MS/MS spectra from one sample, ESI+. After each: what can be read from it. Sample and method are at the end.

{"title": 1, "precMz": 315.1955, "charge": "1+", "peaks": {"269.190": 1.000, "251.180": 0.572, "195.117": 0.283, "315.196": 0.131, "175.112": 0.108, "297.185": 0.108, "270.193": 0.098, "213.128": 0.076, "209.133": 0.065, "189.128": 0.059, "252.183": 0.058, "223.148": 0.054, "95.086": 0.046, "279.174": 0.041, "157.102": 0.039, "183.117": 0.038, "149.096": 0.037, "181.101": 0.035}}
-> Composition C20H27O3+; not identified further. Class: Prenol lipids. (p = 1.00). Retention 4.6 min.
Peaks: 95.086: C7H11+; 175.112: C12H15O+; 189.128: C13H17O+; 195.117: C15H15+; 209.133: C16H17+; 213.128: C15H17O+; 223.148: C17H19+; 251.180: C19H23+; 269.190: C19H25O+; 279.174: C20H23O+; 297.185: C20H25O2+; 315.196: C20H27O3+ precursor

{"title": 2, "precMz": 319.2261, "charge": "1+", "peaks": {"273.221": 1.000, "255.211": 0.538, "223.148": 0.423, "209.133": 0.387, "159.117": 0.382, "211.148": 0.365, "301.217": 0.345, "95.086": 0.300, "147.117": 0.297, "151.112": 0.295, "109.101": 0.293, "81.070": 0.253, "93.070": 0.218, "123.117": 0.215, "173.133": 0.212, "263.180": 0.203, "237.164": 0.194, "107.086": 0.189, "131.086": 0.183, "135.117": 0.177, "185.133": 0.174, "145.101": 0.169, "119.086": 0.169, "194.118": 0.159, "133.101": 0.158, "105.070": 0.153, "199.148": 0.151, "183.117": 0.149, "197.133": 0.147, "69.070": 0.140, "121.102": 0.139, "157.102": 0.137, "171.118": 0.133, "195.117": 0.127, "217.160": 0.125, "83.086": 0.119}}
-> Composition C20H31O3+; not identified further. (p = 1.00). Retention 4.5 min.
Peaks: 69.070: C5H9+; 81.070: C6H9+; 83.086: C6H11+; 93.070: C7H9+; 95.086: C7H11+; 105.070: C8H9+; 107.086: C8H11+; 109.101: C8H13+; 119.086: C9H11+; 121.102: C9H13+; 123.117: C9H15+; 131.086: C10H11+; 133.101: C10H13+; 135.117: C10H15+; 145.101: C11H13+; 147.117: C11H15+; 151.112: C10H15O+; 157.102: C12H13+; 159.117: C12H15+; 171.118: C13H15+; 173.133: C13H17+; 185.133: C14H17+; 199.148: C15H19+; 217.160: C15H21O+; 223.148: C17H19+; 237.164: C18H21+; 255.211: C19H27+; 273.221: C19H29O+; 301.217: C20H29O2+

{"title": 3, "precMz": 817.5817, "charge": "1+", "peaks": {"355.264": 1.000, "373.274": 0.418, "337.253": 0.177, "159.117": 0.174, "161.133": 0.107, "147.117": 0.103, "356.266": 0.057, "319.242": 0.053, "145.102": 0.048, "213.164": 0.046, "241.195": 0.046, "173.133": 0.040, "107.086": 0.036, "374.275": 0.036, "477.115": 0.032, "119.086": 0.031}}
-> Composition C48H81O10+; not identified further. Class: Steroids and steroid derivatives. (p = 1.00). Retention 4.5 min.
Peaks: 145.102: C11H13+; 147.117: C11H15+; 159.117: C12H15+; 161.133: C12H17+; 213.164: C16H21+; 241.195: C18H25+; 319.242: C24H31+; 337.253: C24H33O+; 355.264: C24H35O2+; 373.274: C24H37O3+
Chance of each structure for C24H40O5 [2M+H]+: Muricholic acid, CC(CCC(=O)O)C1CCC2C3C(O)C(O)C4CC(O)CCC4(C)C3CCC12C (0.30); other (0.70)

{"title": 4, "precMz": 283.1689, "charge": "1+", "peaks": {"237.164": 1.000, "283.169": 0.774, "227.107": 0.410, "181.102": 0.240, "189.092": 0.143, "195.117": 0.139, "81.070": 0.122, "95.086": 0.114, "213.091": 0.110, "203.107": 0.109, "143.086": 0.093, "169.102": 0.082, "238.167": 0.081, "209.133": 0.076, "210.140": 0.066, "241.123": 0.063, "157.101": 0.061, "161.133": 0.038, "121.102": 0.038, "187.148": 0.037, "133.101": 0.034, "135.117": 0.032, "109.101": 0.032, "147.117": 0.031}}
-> Composition C19H23O2+; not identified further. (p = 0.90). Retention 4.6 min.
Peaks: 81.070: C6H9+; 95.086: C7H11+; 143.086: C11H11+; 157.101: C12H13+; 169.102: C13H13+; 181.102: C14H13+; 189.092: C12H13O2+; 195.117: C15H15+; 203.107: C13H15O2+; 209.133: C16H17+; 213.091: C14H13O2+; 227.107: C15H15O2+; 237.164: C18H21+; 241.123: C16H17O2+; 283.169: C19H23O2+ precursor

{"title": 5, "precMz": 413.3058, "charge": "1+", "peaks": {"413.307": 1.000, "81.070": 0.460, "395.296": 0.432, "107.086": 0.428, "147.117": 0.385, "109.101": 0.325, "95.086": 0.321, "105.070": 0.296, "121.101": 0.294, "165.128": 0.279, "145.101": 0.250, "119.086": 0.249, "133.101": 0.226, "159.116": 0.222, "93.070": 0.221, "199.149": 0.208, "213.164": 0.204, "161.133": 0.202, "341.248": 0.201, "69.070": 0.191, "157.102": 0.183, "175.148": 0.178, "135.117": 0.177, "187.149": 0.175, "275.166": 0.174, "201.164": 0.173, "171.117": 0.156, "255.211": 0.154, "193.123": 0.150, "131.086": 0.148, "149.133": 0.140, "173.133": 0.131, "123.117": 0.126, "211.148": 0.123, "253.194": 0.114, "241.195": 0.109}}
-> Composition C27H41O3+; not identified further. Class: Steroids and steroid derivatives. (p = 1.00). Retention 4.6 min.
Peaks: 69.070: C5H9+; 81.070: C6H9+; 93.070: C7H9+; 95.086: C7H11+; 105.070: C8H9+; 107.086: C8H11+; 109.101: C8H13+; 119.086: C9H11+; 121.101: C9H13+; 123.117: C9H15+; 131.086: C10H11+; 133.101: C10H13+; 135.117: C10H15+; 145.101: C11H13+; 147.117: C11H15+; 149.133: C11H17+; 157.102: C12H13+; 159.116: C12H15+; 161.133: C12H17+; 165.128: C11H17O+; 171.117: C13H15+; 173.133: C13H17+; 175.148: C13H19+; 187.149: C14H19+; 193.123: C12H17O2+; 199.149: C15H19+; 201.164: C15H21+; 211.148: C16H19+; 213.164: C16H21+; 241.195: C18H25+; 255.211: C19H27+; 341.248: C23H33O2+; 395.296: C27H39O2+; 413.307: C27H41O3+ precursor

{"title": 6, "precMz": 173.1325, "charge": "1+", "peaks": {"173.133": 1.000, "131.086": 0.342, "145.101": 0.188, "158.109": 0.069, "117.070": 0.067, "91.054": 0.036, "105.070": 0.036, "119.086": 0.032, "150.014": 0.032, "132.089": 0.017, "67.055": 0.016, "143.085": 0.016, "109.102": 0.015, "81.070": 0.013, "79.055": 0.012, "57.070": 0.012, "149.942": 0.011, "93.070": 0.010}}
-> Composition C13H17+; not identified further. (p = 0.99). Retention 4.5 min.
Peaks: 67.055: C5H7+; 91.054: C7H7+; 105.070: C8H9+; 109.102: C8H13+; 117.070: C9H9+; 119.086: C9H11+; 131.086: C10H11+; 143.085: C11H11+; 145.101: C11H13+; 158.109: C12H14+•; 173.133: C13H17+ precursor

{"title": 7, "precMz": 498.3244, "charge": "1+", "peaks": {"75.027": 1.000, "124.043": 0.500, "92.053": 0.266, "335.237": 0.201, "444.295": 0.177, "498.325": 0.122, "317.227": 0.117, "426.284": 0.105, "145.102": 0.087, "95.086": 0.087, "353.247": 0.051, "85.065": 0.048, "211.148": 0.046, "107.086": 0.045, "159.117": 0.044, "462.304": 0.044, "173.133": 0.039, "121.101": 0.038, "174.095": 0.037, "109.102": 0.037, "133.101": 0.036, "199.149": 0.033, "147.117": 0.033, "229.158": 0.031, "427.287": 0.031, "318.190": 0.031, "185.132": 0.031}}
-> Ion C27H48NO5S+, likely [M+H]+ of C27H47NO5S; structure open. Class: Steroids and steroid derivatives. (p = 0.93). Retention 4.6 min.
Peaks: 75.027: C3H7S+; 85.065: C5H9O+; 92.053: C3H10NS+; 95.086: C7H11+; 107.086: C8H11+; 124.043: C3H10NO2S+; 145.102: C11H13+; 159.117: C12H15+; 211.148: C16H19+; 317.227: C24H29+; 335.237: C24H31O+; 353.247: C24H33O2+; 426.284: C27H40NOS+; 444.295: C27H42NO2S+; 462.304: C27H44NO3S+; 498.325: C27H48NO5S+ precursor
Chance of each structure for C27H47NO5S [M+H]+: CSCCNC(=O)CCC(C)C1CCC2C3C(O)C(O)C4CC(O)CCC4(C)C3CC(O)C12C (in silico) (0.14); CSCCNC(=O)CCC(C)C1CCC2C3C(O)CC4(O)CC(O)CCC4(C)C3CC(O)C12C (in silico) (0.03); other (0.83)

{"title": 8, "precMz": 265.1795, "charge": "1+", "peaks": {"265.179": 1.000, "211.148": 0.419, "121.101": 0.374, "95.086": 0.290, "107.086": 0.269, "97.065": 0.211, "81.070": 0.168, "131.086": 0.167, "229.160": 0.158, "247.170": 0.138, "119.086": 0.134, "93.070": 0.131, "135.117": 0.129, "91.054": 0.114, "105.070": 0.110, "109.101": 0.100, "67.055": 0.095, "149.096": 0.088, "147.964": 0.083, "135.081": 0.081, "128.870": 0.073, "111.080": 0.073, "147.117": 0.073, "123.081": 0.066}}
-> Composition C16H25O3+; not identified further. (p = 1.00). Retention 4.5 min.
Peaks: 67.055: C5H7+; 81.070: C6H9+; 91.054: C7H7+; 93.070: C7H9+; 95.086: C7H11+; 97.065: C6H9O+; 105.070: C8H9+; 107.086: C8H11+; 109.101: C8H13+; 111.080: C7H11O+; 119.086: C9H11+; 121.101: C9H13+; 123.081: C8H11O+; 131.086: C10H11+; 135.081: C9H11O+; 135.117: C10H15+; 147.117: C11H15+; 149.096: C10H13O+; 211.148: C16H19+; 229.160: C16H21O+; 247.170: C16H23O2+; 265.179: C16H25O3+ precursor

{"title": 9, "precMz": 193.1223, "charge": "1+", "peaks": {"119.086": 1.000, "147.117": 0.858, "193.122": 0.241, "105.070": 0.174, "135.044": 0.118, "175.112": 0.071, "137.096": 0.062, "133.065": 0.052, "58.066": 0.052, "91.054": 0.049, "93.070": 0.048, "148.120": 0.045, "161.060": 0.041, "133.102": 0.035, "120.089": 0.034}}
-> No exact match. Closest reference: Methyl jasmonate, CCC=CCC1C(=O)CCC1CC(=O)OC ([M+H-H2O]+ 207.1380), shifted by -14.0157 (-CH2). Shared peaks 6, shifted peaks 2. That gives C12H17O2+. The scaffold is a hypothesis. Possibly an in-source product of scan 5. Retention 4.6 min.
Peaks: 91.054: C7H7+; 93.070: C7H9+; 105.070: C8H9+; 119.086: C9H11+; 133.065: C9H9O+; 133.102: C10H13+; 147.117: C11H15+; 175.112: C12H15O+; 193.122: C12H17O2+ precursor

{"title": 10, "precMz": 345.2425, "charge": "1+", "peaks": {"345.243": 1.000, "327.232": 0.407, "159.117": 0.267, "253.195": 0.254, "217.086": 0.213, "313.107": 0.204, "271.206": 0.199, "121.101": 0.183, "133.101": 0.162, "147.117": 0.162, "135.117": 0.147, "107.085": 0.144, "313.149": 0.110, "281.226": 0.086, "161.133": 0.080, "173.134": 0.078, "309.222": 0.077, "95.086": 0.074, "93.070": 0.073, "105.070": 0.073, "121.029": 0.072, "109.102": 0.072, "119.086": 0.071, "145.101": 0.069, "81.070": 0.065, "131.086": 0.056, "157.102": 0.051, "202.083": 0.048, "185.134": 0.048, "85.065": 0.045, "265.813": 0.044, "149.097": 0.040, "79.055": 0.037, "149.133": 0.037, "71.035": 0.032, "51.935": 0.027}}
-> Composition C22H33O3+; not identified further. (p = 1.00). Retention 4.6 min.
Peaks: 79.055: C6H7+; 81.070: C6H9+; 85.065: C5H9O+; 93.070: C7H9+; 95.086: C7H11+; 105.070: C8H9+; 107.085: C8H11+; 109.102: C8H13+; 119.086: C9H11+; 121.029: C7H5O2+; 121.101: C9H13+; 131.086: C10H11+; 133.101: C10H13+; 135.117: C10H15+; 145.101: C11H13+; 147.117: C11H15+; 149.097: C10H13O+; 149.133: C11H17+; 159.117: C12H15+; 161.133: C12H17+; 217.086: C13H13O3+; 253.195: C19H25+; 271.206: C19H27O+; 281.226: C21H29+; 309.222: C22H29O+; 327.232: C22H31O2+; 345.243: C22H33O3+ precursor

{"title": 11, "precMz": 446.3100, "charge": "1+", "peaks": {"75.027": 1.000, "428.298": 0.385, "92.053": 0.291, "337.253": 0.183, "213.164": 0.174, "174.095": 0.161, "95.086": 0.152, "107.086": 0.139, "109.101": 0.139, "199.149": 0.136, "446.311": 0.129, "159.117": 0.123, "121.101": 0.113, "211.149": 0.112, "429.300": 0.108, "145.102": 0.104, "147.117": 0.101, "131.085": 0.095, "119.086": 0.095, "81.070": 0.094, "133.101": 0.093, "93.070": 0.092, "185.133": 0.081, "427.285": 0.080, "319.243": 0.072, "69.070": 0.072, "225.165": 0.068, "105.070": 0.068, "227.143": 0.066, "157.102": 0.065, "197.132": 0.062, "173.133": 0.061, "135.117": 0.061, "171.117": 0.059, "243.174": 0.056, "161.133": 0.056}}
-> Best ion formula, uncertain: C27H44NO2S+. (p = 0.72). Retention 4.6 min.
Peaks: 69.070: C5H9+; 75.027: C3H7S+; 81.070: C6H9+; 92.053: C3H10NS+; 93.070: C7H9+; 95.086: C7H11+; 105.070: C8H9+; 107.086: C8H11+; 109.101: C8H13+; 119.086: C9H11+; 121.101: C9H13+; 131.085: C10H11+; 133.101: C10H13+; 135.117: C10H15+; 145.102: C11H13+; 147.117: C11H15+; 157.102: C12H13+; 159.117: C12H15+; 161.133: C12H17+; 171.117: C13H15+; 173.133: C13H17+; 174.095: C8H16NOS+; 185.133: C14H17+; 197.132: C15H17+; 199.149: C15H19+; 211.149: C16H19+; 213.164: C16H21+; 225.165: C17H21+; 227.143: C16H19O+; 243.174: C17H23O+; 319.243: C24H31+; 337.253: C24H33O+; 428.298: C27H42NOS+; 446.311: C27H44NO2S+ precursor
Chance of each structure: CSCCNC(=O)CCC(C)C1CCC2C3C(O)C(O)C4CC(O)CCC4(C)C3CCC12C as [M+H-2H2O]+ (0.17); CSCCNC(=O)CCC(C)C1CCC2C3C(O)CC4CC(=O)CCC4(C)C3CCC12C as [M+H-H2O]+ (in silico) (0.06); other (0.77)

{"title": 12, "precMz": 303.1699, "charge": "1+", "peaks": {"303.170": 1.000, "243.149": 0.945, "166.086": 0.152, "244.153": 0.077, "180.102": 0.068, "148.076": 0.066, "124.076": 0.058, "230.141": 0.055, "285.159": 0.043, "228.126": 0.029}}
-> Composition C17H23N2O3+; not identified further. Class: Tetrapyrroles and derivatives. (p = 0.99). Retention 4.5 min.
Peaks: 124.076: C7H10NO+; 148.076: C9H10NO+; 166.086: C9H12NO2+; 180.102: C10H14NO2+; 243.149: C15H19N2O+; 285.159: C17H21N2O2+; 303.170: C17H23N2O3+ precursor

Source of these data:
Source: Rattus norvegicus
Acquired on: Q Exactive
Preparation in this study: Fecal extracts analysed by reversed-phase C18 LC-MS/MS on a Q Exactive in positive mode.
Sample metadata: setting: chronic disruption of rhythms; treatment: control diet; material: feces
Title: ONR Primary - Rat - fecal
